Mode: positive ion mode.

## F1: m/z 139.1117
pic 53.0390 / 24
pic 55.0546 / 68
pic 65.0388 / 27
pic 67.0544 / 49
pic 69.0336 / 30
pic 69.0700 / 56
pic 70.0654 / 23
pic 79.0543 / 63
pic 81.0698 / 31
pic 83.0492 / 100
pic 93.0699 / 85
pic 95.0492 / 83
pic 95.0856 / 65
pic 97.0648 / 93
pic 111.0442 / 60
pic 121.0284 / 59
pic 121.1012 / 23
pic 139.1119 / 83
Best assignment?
Level 4: C9H15O+. Observed at 0.1 min.
Peak formulas, by exact mass: 53.0390 = C4H5+ (loss of C5H10O) | 55.0546 = C4H7+ (loss of C5H8O) | 65.0388 = C5H5+ (loss of C4H10O) | 67.0544 = C5H7+ (loss of C4H8O) | 69.0336 = C4H5O+ (loss of C5H10) | 69.0700 = C5H9+ (loss of C4H6O) | 79.0543 = C6H7+ (loss of C3H8O) | 81.0698 = C6H9+ (loss of C3H6O) | 83.0492 = C5H7O+ (loss of C4H8) | 93.0699 = C7H9+ (loss of C2H6O) | 95.0492 = C6H7O+ (loss of C3H8) | 95.0856 = C7H11+ (loss of C2H4O) | 97.0648 = C6H9O+ (loss of C3H6) | 121.1012 = C9H13+ (loss of H2O) | 139.1119 = precursor

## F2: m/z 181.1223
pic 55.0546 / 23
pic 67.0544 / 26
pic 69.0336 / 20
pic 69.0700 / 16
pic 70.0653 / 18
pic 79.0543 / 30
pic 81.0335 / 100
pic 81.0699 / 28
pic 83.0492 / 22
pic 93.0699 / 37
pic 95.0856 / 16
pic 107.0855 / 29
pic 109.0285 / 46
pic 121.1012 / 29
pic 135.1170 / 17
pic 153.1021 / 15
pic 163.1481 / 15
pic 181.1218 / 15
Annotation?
Level 4: C11H17O2+. Observed at 0.1 min.
Peak formulas, by exact mass: 55.0546 = C4H7+ | 67.0544 = C5H7+ | 69.0336 = C4H5O+ | 69.0700 = C5H9+ | 79.0543 = C6H7+ | 81.0335 = C5H5O+ | 81.0699 = C6H9+ | 83.0492 = C5H7O+ (loss of C6H10O) | 93.0699 = C7H9+ (loss of C4H8O2) | 95.0856 = C7H11+ (loss of C4H6O2) | 107.0855 = C8H11+ (loss of C3H6O2) | 109.0285 = C6H5O2+ (loss of C5H12) | 121.1012 = C9H13+ (loss of C2H4O2) | 135.1170 = C10H15+ (loss of CH2O2) | 181.1218 = precursor

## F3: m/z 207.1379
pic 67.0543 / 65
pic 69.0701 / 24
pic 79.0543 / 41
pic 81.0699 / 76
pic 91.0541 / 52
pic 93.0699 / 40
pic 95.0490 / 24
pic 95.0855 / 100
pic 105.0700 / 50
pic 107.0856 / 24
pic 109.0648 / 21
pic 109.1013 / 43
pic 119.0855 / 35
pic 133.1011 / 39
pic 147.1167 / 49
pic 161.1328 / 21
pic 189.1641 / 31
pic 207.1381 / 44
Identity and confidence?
Composition C13H19O2+; not identified further. Confidence 0.99. Observed at 0.2 min.
Peak formulas, by exact mass: 67.0543 = C5H7+ | 69.0701 = C5H9+ | 79.0543 = C6H7+ | 81.0699 = C6H9+ | 91.0541 = C7H7+ | 93.0699 = C7H9+ | 95.0490 = C6H7O+ | 95.0855 = C7H11+ | 105.0700 = C8H9+ | 107.0856 = C8H11+ | 109.0648 = C7H9O+ (loss of C6H10O) | 109.1013 = C8H13+ (loss of C5H6O2) | 119.0855 = C9H11+ (loss of C4H8O2) | 133.1011 = C10H13+ (loss of C3H6O2) | 147.1167 = C11H15+ (loss of C2H4O2) | 161.1328 = C12H17+ (loss of CH2O2) | 207.1381 = precursor

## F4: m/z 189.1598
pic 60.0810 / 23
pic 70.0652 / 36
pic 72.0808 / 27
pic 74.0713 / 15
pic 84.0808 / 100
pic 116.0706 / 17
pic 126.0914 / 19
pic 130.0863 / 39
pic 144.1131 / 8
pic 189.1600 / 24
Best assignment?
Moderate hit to Nepsilon,nepsilon,nepsilon-trimethyllysine, C[N+](C)(C)CCCCC(N)C(=O)[O-]; C9H20N2O2 as [M+H]+. The formula is firmer than the structure. Class: Organic acids and derivatives > Carboxylic acids and derivatives. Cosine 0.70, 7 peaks. Observed at 0.3 min.
Peak formulas, by exact mass: 60.0810 = C3H10N+ | 84.0808 = C5H10N+ | 130.0863 = C6H12NO2+ (loss of C3H9N) | 189.1600 = precursor

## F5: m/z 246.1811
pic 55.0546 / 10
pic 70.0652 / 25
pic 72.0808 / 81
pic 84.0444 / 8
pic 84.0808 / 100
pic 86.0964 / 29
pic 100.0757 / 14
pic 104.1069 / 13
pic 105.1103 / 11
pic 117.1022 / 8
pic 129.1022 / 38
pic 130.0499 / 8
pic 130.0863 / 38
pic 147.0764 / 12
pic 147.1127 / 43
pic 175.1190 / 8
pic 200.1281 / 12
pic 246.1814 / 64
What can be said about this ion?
C11H24N3O3+; most likely C11H23N3O3 as [M+H]+. No structure assigned. Likely class: Carboxylic acids and derivatives. Confidence 0.88. Observed at 0.4 min.
Possible structures for C11H23N3O3 [M+H]+ (probability): Valyllysine, CC(C)C(N)C(=O)NC(CCCCN)C(=O)O, p=0.34 | other, p=0.66
Peak formulas, by exact mass: 55.0546 = C4H7+ | 70.0652 = C4H8N+ | 72.0808 = C4H10N+ | 84.0444 = C4H6NO+ | 84.0808 = C5H10N+ | 86.0964 = C5H12N+ | 100.0757 = C5H10NO+ | 104.1069 = C5H14NO+ | 117.1022 = C5H13N2O+ | 129.1022 = C6H13N2O+ | 130.0499 = C5H8NO3+ | 130.0863 = C6H12NO2+ | 147.0764 = C5H11N2O3+ (loss of C6H13N) | 147.1127 = C6H15N2O2+ (loss of C5H9NO) | 200.1281 = C10H18NO3+ (loss of CH6N2) | 246.1814 = precursor

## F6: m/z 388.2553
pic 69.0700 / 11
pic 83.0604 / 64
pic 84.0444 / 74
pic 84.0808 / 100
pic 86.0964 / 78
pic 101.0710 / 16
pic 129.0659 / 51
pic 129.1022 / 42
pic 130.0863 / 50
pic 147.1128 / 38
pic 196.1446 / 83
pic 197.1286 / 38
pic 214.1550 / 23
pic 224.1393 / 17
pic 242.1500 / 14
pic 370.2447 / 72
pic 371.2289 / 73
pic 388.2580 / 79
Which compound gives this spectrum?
[M+H]+ of C17H33N5O5. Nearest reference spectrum glutaminylleucyllysine, NCCCCC(NC(=O)C(CC(C)C)NC(=O)C(N)CCC(N)=O)C(=O)O; the fit is partial, so an isomer is as likely. Belongs to Organic Polymers > Polypeptides. Observed at 0.4 min.
Peak formulas, by exact mass: 83.0604 = C4H7N2+ | 84.0444 = C4H6NO+ | 84.0808 = C5H10N+ | 86.0964 = C5H12N+ | 101.0710 = C4H9N2O+ | 129.0659 = C5H9N2O2+ | 129.1022 = C6H13N2O+ | 130.0863 = C6H12NO2+ | 147.1128 = C6H15N2O2+ | 196.1446 = C10H18N3O+ | 197.1286 = C10H17N2O2+ | 214.1550 = C10H20N3O2+ | 224.1393 = C11H18N3O2+ | 242.1500 = C11H20N3O3+ | 370.2447 = C17H32N5O4+ (loss of H2O) | 371.2289 = C17H31N4O5+ (loss of NH3) | 388.2580 = precursor

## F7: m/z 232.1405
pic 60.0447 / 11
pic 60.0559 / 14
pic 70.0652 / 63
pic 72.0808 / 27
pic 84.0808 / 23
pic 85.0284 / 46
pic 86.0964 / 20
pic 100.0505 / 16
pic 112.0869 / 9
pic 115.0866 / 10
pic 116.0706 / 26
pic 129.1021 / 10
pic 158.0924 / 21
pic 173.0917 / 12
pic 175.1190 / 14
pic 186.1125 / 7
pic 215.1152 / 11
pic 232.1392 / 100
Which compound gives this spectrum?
C8H18N5O3+; most likely C8H17N5O3 as [M+H]+. No structure assigned. Likely class: Carboxylic acids and derivatives. Confidence 0.97. Observed at 0.4 min.
Possible structures for C8H17N5O3 [M+H]+ (probability): Gly-Arg, N=C(N)NCCCC(NC(=O)CN)C(=O)O, p=0.47 | Arginylglycine, N=C(N)NCCCC(N)C(=O)NCC(=O)O, p=0.04 | other, p=0.49
Peak formulas, by exact mass: 60.0447 = C2H6NO+ | 70.0652 = C4H8N+ | 72.0808 = C4H10N+ | 84.0808 = C5H10N+ | 85.0284 = C4H5O2+ | 86.0964 = C5H12N+ | 100.0505 = C3H6N3O+ | 112.0869 = C5H10N3+ | 115.0866 = C5H11N2O+ | 116.0706 = C5H10NO2+ | 129.1021 = C6H13N2O+ | 158.0924 = C6H12N3O2+ (loss of C2H6N2O) | 173.0917 = C7H13N2O3+ (loss of CH5N3) | 175.1190 = C6H15N4O2+ (loss of C2H3NO) | 232.1392 = precursor

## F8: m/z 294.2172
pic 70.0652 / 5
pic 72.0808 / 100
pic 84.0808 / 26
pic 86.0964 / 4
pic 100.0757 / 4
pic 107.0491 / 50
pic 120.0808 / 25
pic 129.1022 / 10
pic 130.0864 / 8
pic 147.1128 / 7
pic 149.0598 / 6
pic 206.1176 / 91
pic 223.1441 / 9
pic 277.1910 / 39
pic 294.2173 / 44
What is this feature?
Composition C16H28N3O2+; not identified further. Confidence 0.99. Observed at 0.5 min.
Peak formulas, by exact mass: 70.0652 = C4H8N+ | 72.0808 = C4H10N+ | 84.0808 = C5H10N+ | 86.0964 = C5H12N+ | 100.0757 = C5H10NO+ | 107.0491 = C7H7O+ | 120.0808 = C8H10N+ | 129.1022 = C6H13N2O+ | 130.0864 = C6H12NO2+ | 147.1128 = C6H15N2O2+ | 149.0598 = C9H9O2+ | 206.1176 = C12H16NO2+ (loss of C4H12N2) | 223.1441 = C12H19N2O2+ (loss of C4H9N) | 277.1910 = C16H25N2O2+ (loss of NH3) | 294.2173 = precursor

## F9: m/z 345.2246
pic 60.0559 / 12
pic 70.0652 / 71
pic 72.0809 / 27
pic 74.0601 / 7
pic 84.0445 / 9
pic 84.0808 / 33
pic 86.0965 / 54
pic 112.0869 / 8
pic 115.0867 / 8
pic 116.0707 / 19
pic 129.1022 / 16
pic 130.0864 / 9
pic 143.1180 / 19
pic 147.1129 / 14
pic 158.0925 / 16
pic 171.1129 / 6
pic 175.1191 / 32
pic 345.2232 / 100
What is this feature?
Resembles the [M+H]+ spectrum of leucylisoleucylarginine (CCC(C)C(NC(=O)C(N)CC(C)C)C(=O)NC(CCCN=C(N)N)C(=O)O, m/z 401.2871); the precursor differs by -C4H8. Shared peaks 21, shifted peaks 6. So [M+H]+ of C14H28N6O4. The formula is firmer than the structure. Observed at 0.5 min.
Peak formulas, by exact mass: 70.0652 = C4H8N+ | 72.0809 = C4H10N+ | 74.0601 = C3H8NO+ | 84.0445 = C4H6NO+ | 84.0808 = C5H10N+ | 86.0965 = C5H12N+ | 112.0869 = C5H10N3+ | 115.0867 = C5H11N2O+ | 116.0707 = C5H10NO2+ | 129.1022 = C6H13N2O+ | 130.0864 = C6H12NO2+ | 143.1180 = C7H15N2O+ | 147.1129 = C6H15N2O2+ | 158.0925 = C6H12N3O2+ | 171.1129 = C8H15N2O2+ | 175.1191 = C6H15N4O2+ | 345.2232 = precursor

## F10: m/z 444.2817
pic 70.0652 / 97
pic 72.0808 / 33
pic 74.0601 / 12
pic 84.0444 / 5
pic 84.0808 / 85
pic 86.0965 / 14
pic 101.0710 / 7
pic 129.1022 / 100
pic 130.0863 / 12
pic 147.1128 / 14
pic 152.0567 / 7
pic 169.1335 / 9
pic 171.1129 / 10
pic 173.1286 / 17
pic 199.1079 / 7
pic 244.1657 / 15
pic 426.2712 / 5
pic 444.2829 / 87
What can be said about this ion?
C20H38N5O6+; most likely C20H37N5O6 as [M+H]+. No structure assigned. Confidence 0.94. Observed at 0.5 min.
Peak formulas, by exact mass: 70.0652 = C4H8N+ | 72.0808 = C4H10N+ | 74.0601 = C3H8NO+ | 84.0444 = C4H6NO+ | 84.0808 = C5H10N+ | 86.0965 = C5H12N+ | 101.0710 = C4H9N2O+ | 129.1022 = C6H13N2O+ | 130.0863 = C6H12NO2+ | 147.1128 = C6H15N2O2+ | 152.0567 = C5H6N5O+ | 169.1335 = C9H17N2O+ | 171.1129 = C8H15N2O2+ | 173.1286 = C8H17N2O2+ | 199.1079 = C9H15N2O3+ | 244.1657 = C11H22N3O3+ | 426.2712 = C20H36N5O5+ (loss of H2O) | 444.2829 = precursor

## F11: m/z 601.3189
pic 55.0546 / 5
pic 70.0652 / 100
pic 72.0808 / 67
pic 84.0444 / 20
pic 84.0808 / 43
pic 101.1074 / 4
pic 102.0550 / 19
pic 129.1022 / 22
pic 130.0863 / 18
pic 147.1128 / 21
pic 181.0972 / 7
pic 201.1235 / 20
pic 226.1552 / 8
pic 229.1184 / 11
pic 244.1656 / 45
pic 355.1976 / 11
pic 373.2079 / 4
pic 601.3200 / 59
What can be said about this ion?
C26H45N6O10+; most likely C26H44N6O10 as [M+H]+. No structure assigned. Likely class: Polypeptides. Confidence 0.99. Observed at 0.6 min.
Possible structures for C26H44N6O10 [M+H]+ (probability): CC(C)C(N)C(=O)NC(CCC(=O)O)C(=O)NC(CCC(=O)O)C(=O)N1CCCC1C(=O)NC(CCCCN)C(=O)O (in silico), p=0.22 | other, p=0.78
Peak formulas, by exact mass: 55.0546 = C4H7+ | 70.0652 = C4H8N+ | 72.0808 = C4H10N+ | 84.0444 = C4H6NO+ | 84.0808 = C5H10N+ | 101.1074 = C5H13N2+ | 102.0550 = C4H8NO2+ | 129.1022 = C6H13N2O+ | 130.0863 = C6H12NO2+ | 147.1128 = C6H15N2O2+ | 181.0972 = C9H13N2O2+ | 201.1235 = C9H17N2O3+ | 226.1552 = C11H20N3O2+ | 229.1184 = C10H17N2O4+ | 244.1656 = C11H22N3O3+ | 601.3200 = precursor

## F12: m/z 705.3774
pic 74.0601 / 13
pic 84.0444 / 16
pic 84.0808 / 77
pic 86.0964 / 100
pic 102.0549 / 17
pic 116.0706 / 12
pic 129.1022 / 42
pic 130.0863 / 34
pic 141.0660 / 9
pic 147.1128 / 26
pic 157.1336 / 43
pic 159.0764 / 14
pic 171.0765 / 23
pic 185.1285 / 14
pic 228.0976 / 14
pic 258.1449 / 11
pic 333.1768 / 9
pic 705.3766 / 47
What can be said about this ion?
C29H53N8O12+; most likely C29H52N8O12 as [M+H]+. No structure assigned. Likely class: Polypeptides. Confidence 0.97. Observed at 0.6 min.
Peak formulas, by exact mass: 74.0601 = C3H8NO+ | 84.0444 = C4H6NO+ | 84.0808 = C5H10N+ | 86.0964 = C5H12N+ | 102.0549 = C4H8NO2+ | 116.0706 = C5H10NO2+ | 129.1022 = C6H13N2O+ | 130.0863 = C6H12NO2+ | 141.0660 = C6H9N2O2+ | 147.1128 = C6H15N2O2+ | 157.1336 = C8H17N2O+ | 159.0764 = C6H11N2O3+ | 171.0765 = C7H11N2O3+ | 185.1285 = C9H17N2O2+ | 228.0976 = C9H14N3O4+ | 258.1449 = C11H20N3O4+ | 705.3766 = precursor

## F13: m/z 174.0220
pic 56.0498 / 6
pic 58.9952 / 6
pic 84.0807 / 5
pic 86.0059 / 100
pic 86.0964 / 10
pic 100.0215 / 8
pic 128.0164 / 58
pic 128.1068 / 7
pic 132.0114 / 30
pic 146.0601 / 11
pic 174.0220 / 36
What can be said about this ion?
Tentative composition C6H8NO3S+. Confidence 0.59. Observed at 1.1 min.
Possible structures for C6H7NO3S [M+H]+ (probability): CC(=O)C1=NC(C(=O)O)CS1 (in silico), p=0.14 | other, p=0.86
Peak formulas, by exact mass: 56.0498 = C3H6N+ | 58.9952 = C2H3S+ | 86.0059 = C3H4NS+ (loss of C3H4O3) | 100.0215 = C4H6NS+ (loss of C2H2O3) | 128.0164 = C5H6NOS+ (loss of CH2O2) | 132.0114 = C4H6NO2S+ (loss of C2H2O) | 174.0220 = precursor

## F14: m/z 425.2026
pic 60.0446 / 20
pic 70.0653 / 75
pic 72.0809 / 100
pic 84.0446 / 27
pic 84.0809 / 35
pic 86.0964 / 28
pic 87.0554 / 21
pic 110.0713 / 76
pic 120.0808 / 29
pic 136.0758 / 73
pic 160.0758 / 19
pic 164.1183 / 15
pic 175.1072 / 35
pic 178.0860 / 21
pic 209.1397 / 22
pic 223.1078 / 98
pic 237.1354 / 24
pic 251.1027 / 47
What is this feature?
C19H29N4O7+; most likely C19H28N4O7 as [M+H]+. No structure assigned. Likely class: Polypeptides. Confidence 0.96. Observed at 1.2 min.
Possible structures for C19H28N4O7 [M+H]+ (probability): CC(C)C(NC(=O)C(Cc1ccc(O)cc1)NC(=O)C(N)CO)C(=O)NCC(=O)O (in silico), p=0.20 | other, p=0.80
Peak formulas, by exact mass: 60.0446 = C2H6NO+ | 70.0653 = C4H8N+ | 72.0809 = C4H10N+ | 84.0446 = C4H6NO+ | 84.0809 = C5H10N+ | 86.0964 = C5H12N+ | 87.0554 = C3H7N2O+ | 110.0713 = C5H8N3+ | 120.0808 = C8H10N+ | 136.0758 = C8H10NO+ | 160.0758 = C10H10NO+ | 164.1183 = C9H14N3+ | 175.1072 = C7H15N2O3+ | 178.0860 = C10H12NO2+ | 209.1397 = C10H17N4O+ | 223.1078 = C11H15N2O3+ | 237.1354 = C11H17N4O2+ | 251.1027 = C12H15N2O4+

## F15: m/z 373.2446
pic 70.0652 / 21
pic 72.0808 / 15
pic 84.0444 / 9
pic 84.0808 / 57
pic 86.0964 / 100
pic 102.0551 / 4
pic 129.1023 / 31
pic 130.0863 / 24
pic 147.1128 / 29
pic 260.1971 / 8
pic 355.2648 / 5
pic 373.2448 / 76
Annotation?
Level 3: related to the [M+H]+ ion of leucylvalyllysine, CC(C)CC(N)C(=O)NC(C(=O)NC(CCCCN)C(=O)O)C(C)C, with +O -H2 (+13.9793 Da). (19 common, 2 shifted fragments) Ion C17H33N4O5+, neutral C17H32N4O5. The scaffold is a hypothesis. Observed at 1.4 min.
Peak formulas, by exact mass: 70.0652 = C4H8N+ | 72.0808 = C4H10N+ | 84.0444 = C4H6NO+ | 84.0808 = C5H10N+ | 86.0964 = C5H12N+ | 102.0551 = C4H8NO2+ | 129.1023 = C6H13N2O+ | 130.0863 = C6H12NO2+ | 147.1128 = C6H15N2O2+ | 260.1971 = C12H26N3O3+ | 373.2448 = precursor

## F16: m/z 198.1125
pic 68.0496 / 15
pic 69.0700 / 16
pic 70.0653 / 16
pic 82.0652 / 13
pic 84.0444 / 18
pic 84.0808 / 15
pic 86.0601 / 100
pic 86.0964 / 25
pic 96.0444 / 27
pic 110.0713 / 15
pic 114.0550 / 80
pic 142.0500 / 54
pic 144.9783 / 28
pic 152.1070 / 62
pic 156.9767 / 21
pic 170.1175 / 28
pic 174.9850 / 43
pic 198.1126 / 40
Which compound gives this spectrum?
Composition C10H16NO3+; not identified further. Confidence 0.99. Observed at 1.6 min.
Peak formulas, by exact mass: 68.0496 = C4H6N+ | 69.0700 = C5H9+ | 70.0653 = C4H8N+ | 82.0652 = C5H8N+ | 84.0444 = C4H6NO+ | 84.0808 = C5H10N+ | 86.0601 = C4H8NO+ | 86.0964 = C5H12N+ | 96.0444 = C5H6NO+ | 114.0550 = C5H8NO2+ (loss of C5H8O) | 142.0500 = C6H8NO3+ (loss of C4H8) | 152.1070 = C9H14NO+ (loss of CH2O2) | 170.1175 = C9H16NO2+ (loss of CO) | 198.1126 = precursor

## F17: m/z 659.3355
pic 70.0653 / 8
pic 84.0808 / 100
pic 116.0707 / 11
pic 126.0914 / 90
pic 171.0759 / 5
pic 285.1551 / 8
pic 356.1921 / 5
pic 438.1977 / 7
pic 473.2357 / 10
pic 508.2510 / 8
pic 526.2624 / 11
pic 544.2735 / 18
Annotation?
C27H47N8O11+; most likely C27H46N8O11 as [M+H]+. No structure assigned. Likely class: Polypeptides. Confidence 0.92. Observed at 1.7 min.
Peak formulas, by exact mass: 70.0653 = C4H8N+ | 84.0808 = C5H10N+ | 116.0707 = C5H10NO2+ | 126.0914 = C7H12NO+ | 171.0759 = C7H11N2O3+ | 473.2357 = C19H33N6O8+

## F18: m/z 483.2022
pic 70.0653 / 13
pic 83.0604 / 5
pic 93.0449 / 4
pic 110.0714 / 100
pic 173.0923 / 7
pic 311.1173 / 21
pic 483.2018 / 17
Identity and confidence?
C20H31N6O6S+; most likely C20H30N6O6S as [M+H]+. No structure assigned. Likely class: Carboxylic acids and derivatives. Confidence 0.98. Observed at 1.9 min.
Possible structures for C20H30N6O6S [M+H]+ (probability): CSCCC(NC(C)=O)C(=O)NC(Cc1cnc[nH]1)C(=O)N1CCCC1C(=O)NCC(=O)O (in silico), p=0.23 | other, p=0.77
Peak formulas, by exact mass: 70.0653 = C4H8N+ | 83.0604 = C4H7N2+ | 93.0449 = C5H5N2+ | 110.0714 = C5H8N3+ | 173.0923 = C7H13N2O3+ | 311.1173 = C13H19N4O3S+ | 483.2018 = precursor

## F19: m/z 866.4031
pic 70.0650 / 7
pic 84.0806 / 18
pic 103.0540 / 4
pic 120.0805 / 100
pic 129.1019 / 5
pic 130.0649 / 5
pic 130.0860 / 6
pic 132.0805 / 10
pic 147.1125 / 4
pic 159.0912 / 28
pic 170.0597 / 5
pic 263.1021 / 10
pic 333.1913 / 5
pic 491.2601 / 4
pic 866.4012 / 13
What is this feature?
C41H56N9O12+; most likely C41H55N9O12 as [M+H]+. No structure assigned. Likely class: Polypeptides. Confidence 0.92. Observed at 2.3 min.
Possible structures for C41H55N9O12 [M+H]+ (probability): CC(=O)NC(C)C(=O)NC(Cc1ccccc1)C(=O)NC(CC(=O)O)C(=O)NCC(=O)NC(C(=O)NC(Cc1c[nH]c2ccccc12)C(=O)NC(CCCCN)C(=O)O)C(C)O (in silico), p=0.12 | other, p=0.88
Peak formulas, by exact mass: 70.0650 = C4H8N+ | 84.0806 = C5H10N+ | 103.0540 = C8H7+ | 120.0805 = C8H10N+ | 129.1019 = C6H13N2O+ | 130.0649 = C9H8N+ | 130.0860 = C6H12NO2+ | 132.0805 = C9H10N+ | 147.1125 = C6H15N2O2+ | 159.0912 = C10H11N2+ | 170.0597 = C11H8NO+ | 263.1021 = C13H15N2O4+ | 866.4012 = precursor

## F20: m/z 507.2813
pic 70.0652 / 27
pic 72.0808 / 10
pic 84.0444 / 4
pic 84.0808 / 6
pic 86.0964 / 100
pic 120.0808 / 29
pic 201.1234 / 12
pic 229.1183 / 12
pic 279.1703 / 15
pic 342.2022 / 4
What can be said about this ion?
C25H39N4O7+; most likely C25H38N4O7 as [M+H]+. No structure assigned. Likely class: Polypeptides. Confidence 0.97. Observed at 2.4 min.
Peak formulas, by exact mass: 70.0652 = C4H8N+ | 72.0808 = C4H10N+ | 84.0444 = C4H6NO+ | 84.0808 = C5H10N+ | 86.0964 = C5H12N+ | 120.0808 = C8H10N+ | 201.1234 = C9H17N2O3+ | 229.1183 = C10H17N2O4+ | 279.1703 = C15H23N2O3+ | 342.2022 = C16H28N3O5+

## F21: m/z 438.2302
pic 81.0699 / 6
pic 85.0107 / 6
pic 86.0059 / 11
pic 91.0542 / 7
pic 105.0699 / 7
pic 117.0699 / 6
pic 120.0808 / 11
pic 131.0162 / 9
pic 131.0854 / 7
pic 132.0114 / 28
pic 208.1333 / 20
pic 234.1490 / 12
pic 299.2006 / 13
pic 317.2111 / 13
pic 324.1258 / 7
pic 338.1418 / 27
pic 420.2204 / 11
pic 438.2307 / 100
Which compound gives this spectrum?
Composition C23H36NO5S+; not identified further. Confidence 0.96. Observed at 2.5 min.
Possible structures for C23H37NO6S [M+H-H2O]+ (probability): Lipoxin E4, CCCCCC(O)C=CC=CC=CC=CC(SCC(N)C(=O)O)C(O)CCCC(=O)O, p=0.05 | CCCCCC(O)C=CC1C(SCC(N)C(=O)O)CC(=O)C1CC=CCCCC(=O)O (in silico), p=0.05 | other, p=0.90
Peak formulas, by exact mass: 81.0699 = C6H9+ | 85.0107 = C4H5S+ | 86.0059 = C3H4NS+ | 91.0542 = C7H7+ | 105.0699 = C8H9+ | 117.0699 = C9H9+ | 120.0808 = C8H10N+ | 131.0162 = C5H7O2S+ | 131.0854 = C10H11+ | 132.0114 = C4H6NO2S+ | 208.1333 = C12H18NO2+ | 234.1490 = C14H20NO2+ | 299.2006 = C20H27O2+ | 317.2111 = C20H29O3+ | 324.1258 = C16H22NO4S+ | 338.1418 = C17H24NO4S+ | 420.2204 = C23H34NO4S+ (loss of H2O) | 438.2307 = precursor

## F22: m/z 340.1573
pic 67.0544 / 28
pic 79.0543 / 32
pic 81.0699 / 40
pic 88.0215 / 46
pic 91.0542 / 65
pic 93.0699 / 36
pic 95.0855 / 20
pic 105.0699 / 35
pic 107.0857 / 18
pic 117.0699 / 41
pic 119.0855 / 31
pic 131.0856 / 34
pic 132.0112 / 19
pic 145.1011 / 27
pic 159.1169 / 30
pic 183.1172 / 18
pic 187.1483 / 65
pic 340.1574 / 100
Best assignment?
Composition C17H26NO4S+; not identified further. Confidence 0.91. Observed at 2.5 min.
Peak formulas, by exact mass: 67.0544 = C5H7+ | 79.0543 = C6H7+ | 81.0699 = C6H9+ | 88.0215 = C3H6NS+ | 91.0542 = C7H7+ | 93.0699 = C7H9+ | 95.0855 = C7H11+ | 105.0699 = C8H9+ | 107.0857 = C8H11+ | 117.0699 = C9H9+ | 119.0855 = C9H11+ | 131.0856 = C10H11+ | 132.0112 = C4H6NO2S+ | 145.1011 = C11H13+ | 159.1169 = C12H15+ | 183.1172 = C14H15+ | 187.1483 = C14H19+ | 340.1574 = precursor

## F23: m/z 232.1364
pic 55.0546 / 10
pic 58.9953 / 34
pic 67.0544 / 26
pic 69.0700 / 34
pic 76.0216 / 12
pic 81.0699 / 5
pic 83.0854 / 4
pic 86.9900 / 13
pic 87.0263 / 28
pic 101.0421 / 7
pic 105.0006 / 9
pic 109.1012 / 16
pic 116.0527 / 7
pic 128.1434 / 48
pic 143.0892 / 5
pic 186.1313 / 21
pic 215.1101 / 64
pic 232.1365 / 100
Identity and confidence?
C11H22NO2S+; most likely C11H21NO2S as [M+H]+. No structure assigned. Likely class: Carboxylic acids and derivatives. Confidence 0.96. Observed at 2.5 min.
Possible structures for C11H21NO2S [M+H]+ (probability): 2-heptyl-1,3-thiazolidine-4-carboxylic acid, CCCCCCCC1NC(C(=O)O)CS1, p=0.52 | 2-heptan-3-yl-1,3-thiazolidine-4-carboxylic acid, CCCCC(CC)C1NC(C(=O)O)CS1, p=0.06 | other, p=0.42
Peak formulas, by exact mass: 55.0546 = C4H7+ | 58.9953 = C2H3S+ | 67.0544 = C5H7+ | 69.0700 = C5H9+ | 76.0216 = C2H6NS+ | 81.0699 = C6H9+ | 83.0854 = C6H11+ | 86.9900 = C3H3OS+ | 87.0263 = C4H7S+ | 101.0421 = C5H9S+ | 105.0006 = C3H5O2S+ | 109.1012 = C8H13+ | 116.0527 = C5H10NS+ | 128.1434 = C8H18N+ | 143.0892 = C8H15S+ (loss of C3H7NO2) | 186.1313 = C10H20NS+ (loss of CH2O2) | 215.1101 = C11H19O2S+ (loss of NH3) | 232.1365 = precursor

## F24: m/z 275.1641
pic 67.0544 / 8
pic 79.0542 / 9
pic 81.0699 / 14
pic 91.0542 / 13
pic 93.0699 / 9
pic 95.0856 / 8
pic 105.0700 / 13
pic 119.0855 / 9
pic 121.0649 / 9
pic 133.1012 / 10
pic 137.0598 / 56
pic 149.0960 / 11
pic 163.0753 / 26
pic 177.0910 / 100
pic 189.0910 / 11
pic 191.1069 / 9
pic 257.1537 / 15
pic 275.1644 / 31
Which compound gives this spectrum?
Composition C17H23O3+; not identified further. Confidence 1.00. Observed at 2.5 min.
Possible structures for C17H22O3 [M+H]+ (probability): CC(C=O)=CCCC1(C)CCc2cc(O)cc(C)c2O1 (in silico), p=0.11 | other, p=0.89
Peak formulas, by exact mass: 67.0544 = C5H7+ | 79.0542 = C6H7+ | 81.0699 = C6H9+ | 91.0542 = C7H7+ | 93.0699 = C7H9+ | 95.0856 = C7H11+ | 105.0700 = C8H9+ | 119.0855 = C9H11+ | 121.0649 = C8H9O+ | 133.1012 = C10H13+ | 137.0598 = C8H9O2+ | 149.0960 = C10H13O+ | 163.0753 = C10H11O2+ | 177.0910 = C11H13O2+ (loss of C6H10O) | 189.0910 = C12H13O2+ (loss of C5H10O) | 191.1069 = C12H15O2+ (loss of C5H8O) | 257.1537 = C17H21O2+ (loss of H2O) | 275.1644 = precursor

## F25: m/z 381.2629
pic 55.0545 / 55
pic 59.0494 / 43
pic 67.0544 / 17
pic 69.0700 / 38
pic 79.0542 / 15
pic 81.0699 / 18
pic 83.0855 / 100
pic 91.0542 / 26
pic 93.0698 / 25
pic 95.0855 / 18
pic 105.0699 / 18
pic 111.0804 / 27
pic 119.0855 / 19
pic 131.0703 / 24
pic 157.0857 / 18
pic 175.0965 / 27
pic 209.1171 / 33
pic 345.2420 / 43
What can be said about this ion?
Composition C22H37O5+; not identified further. Likely class: Fatty Acyls. Confidence 0.99. Observed at 2.6 min.
Peak formulas, by exact mass: 55.0545 = C4H7+ | 59.0494 = C3H7O+ | 67.0544 = C5H7+ | 69.0700 = C5H9+ | 79.0542 = C6H7+ | 81.0699 = C6H9+ | 83.0855 = C6H11+ | 91.0542 = C7H7+ | 93.0698 = C7H9+ | 95.0855 = C7H11+ | 105.0699 = C8H9+ | 111.0804 = C7H11O+ | 119.0855 = C9H11+ | 131.0703 = C6H11O3+ | 157.0857 = C8H13O3+ | 175.0965 = C8H15O4+ | 209.1171 = C12H17O3+ | 345.2420 = C22H33O3+ (loss of 2 H2O)

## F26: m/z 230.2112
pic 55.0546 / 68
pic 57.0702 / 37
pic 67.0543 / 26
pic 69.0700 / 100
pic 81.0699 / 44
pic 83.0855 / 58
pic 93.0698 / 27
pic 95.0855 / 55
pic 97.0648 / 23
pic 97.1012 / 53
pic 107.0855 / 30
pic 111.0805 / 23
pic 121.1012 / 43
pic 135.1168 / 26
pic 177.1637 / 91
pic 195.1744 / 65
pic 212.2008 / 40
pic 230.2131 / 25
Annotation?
Composition C13H28NO2+; not identified further. Likely class: Fatty Acyls. Confidence 0.99. Observed at 2.6 min.
Peak formulas, by exact mass: 55.0546 = C4H7+ | 57.0702 = C4H9+ | 67.0543 = C5H7+ | 69.0700 = C5H9+ | 81.0699 = C6H9+ | 83.0855 = C6H11+ | 93.0698 = C7H9+ | 95.0855 = C7H11+ | 97.0648 = C6H9O+ | 97.1012 = C7H13+ | 107.0855 = C8H11+ | 111.0805 = C7H11O+ | 121.1012 = C9H13+ | 135.1168 = C10H15+ (loss of C3H13NO2) | 177.1637 = C13H21+ (loss of 2 H2O + NH3) | 195.1744 = C13H23O+ (loss of H2O + NH3) | 212.2008 = C13H26NO+ (loss of H2O) | 230.2131 = precursor

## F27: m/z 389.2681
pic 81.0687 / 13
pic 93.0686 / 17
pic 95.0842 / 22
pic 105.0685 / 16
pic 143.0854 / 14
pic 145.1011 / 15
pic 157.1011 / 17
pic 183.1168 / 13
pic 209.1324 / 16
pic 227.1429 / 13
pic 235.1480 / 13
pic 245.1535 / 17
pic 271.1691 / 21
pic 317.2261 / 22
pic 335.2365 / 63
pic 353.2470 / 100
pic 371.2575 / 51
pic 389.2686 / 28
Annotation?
Composition C24H37O4+; not identified further. Likely class: Steroids and steroid derivatives. Confidence 1.00. Observed at 2.6 min.
Peak formulas, by exact mass: 143.0854 = C11H11+ | 145.1011 = C11H13+ | 157.1011 = C12H13+ | 183.1168 = C14H15+ | 209.1324 = C16H17+ | 227.1429 = C16H19O+ | 245.1535 = C16H21O2+ | 271.1691 = C18H23O2+ | 317.2261 = C24H29+ (loss of H8O4) | 335.2365 = C24H31O+ (loss of 3 H2O) | 353.2470 = C24H33O2+ (loss of 2 H2O) | 371.2575 = C24H35O3+ (loss of H2O) | 389.2686 = precursor

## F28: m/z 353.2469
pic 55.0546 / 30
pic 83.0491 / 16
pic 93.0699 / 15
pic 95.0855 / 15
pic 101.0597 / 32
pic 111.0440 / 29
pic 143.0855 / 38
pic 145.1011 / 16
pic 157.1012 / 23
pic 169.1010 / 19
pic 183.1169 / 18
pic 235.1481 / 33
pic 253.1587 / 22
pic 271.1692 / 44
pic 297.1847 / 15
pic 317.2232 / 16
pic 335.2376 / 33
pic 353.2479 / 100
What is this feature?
Composition C24H33O2+; not identified further. Likely class: Steroids and steroid derivatives. Confidence 0.99. Observed at 2.6 min.
Peak formulas, by exact mass: 55.0546 = C4H7+ | 83.0491 = C5H7O+ | 93.0699 = C7H9+ | 95.0855 = C7H11+ | 101.0597 = C5H9O2+ | 111.0440 = C6H7O2+ | 143.0855 = C11H11+ | 145.1011 = C11H13+ | 157.1012 = C12H13+ | 169.1010 = C13H13+ | 183.1169 = C14H15+ | 235.1481 = C18H19+ | 253.1587 = C18H21O+ | 271.1692 = C18H23O2+ (loss of C6H10) | 297.1847 = C20H25O2+ (loss of C4H8) | 335.2376 = C24H31O+ (loss of H2O) | 353.2479 = precursor

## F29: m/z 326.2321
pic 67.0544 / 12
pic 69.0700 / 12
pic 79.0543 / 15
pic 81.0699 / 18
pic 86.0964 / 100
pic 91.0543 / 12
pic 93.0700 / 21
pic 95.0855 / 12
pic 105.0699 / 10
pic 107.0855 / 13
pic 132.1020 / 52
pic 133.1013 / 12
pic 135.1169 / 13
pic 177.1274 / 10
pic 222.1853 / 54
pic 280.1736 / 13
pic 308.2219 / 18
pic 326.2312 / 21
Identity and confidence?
Composition C18H32NO4+; not identified further. Likely class: Carboxylic acids and derivatives. Confidence 1.00. Observed at 2.7 min.
Possible structures for C18H31NO4 [M+H]+ (probability): N-<9,10-dihydrojasmonoyl>-(S)-isoleucine, CCCCCC1C(=O)CCC1CC(=O)NC(C(=O)O)C(C)CC, p=0.21 | other, p=0.79
Peak formulas, by exact mass: 67.0544 = C5H7+ | 69.0700 = C5H9+ | 79.0543 = C6H7+ | 81.0699 = C6H9+ | 86.0964 = C5H12N+ | 91.0543 = C7H7+ | 93.0700 = C7H9+ | 95.0855 = C7H11+ | 105.0699 = C8H9+ | 107.0855 = C8H11+ | 132.1020 = C6H14NO2+ | 133.1013 = C10H13+ | 135.1169 = C10H15+ | 177.1274 = C12H17O+ | 222.1853 = C14H24NO+ | 308.2219 = C18H30NO3+ (loss of H2O) | 326.2312 = precursor

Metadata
Organism or sample type: Mus musculus
Mass spectrometer: Q Exactive
Preparation in this study: Tissue extracted with aqueous and organic solvents, reverse phase C8 LC, Q Exactive positive mode data dependent MS2, sulfadimethoxine and sulfachloropyridazine internal standards.
Run details: material: small intestine tissue; health: healthy; method: C8 reverse phase, positive mode, Q Exactive ddMS2; treatment: uninfected control; setting: ileum; distance from anus: 15 cm; time: 89 days post infection
Project: Mice GIMap Small-Intestine Positive
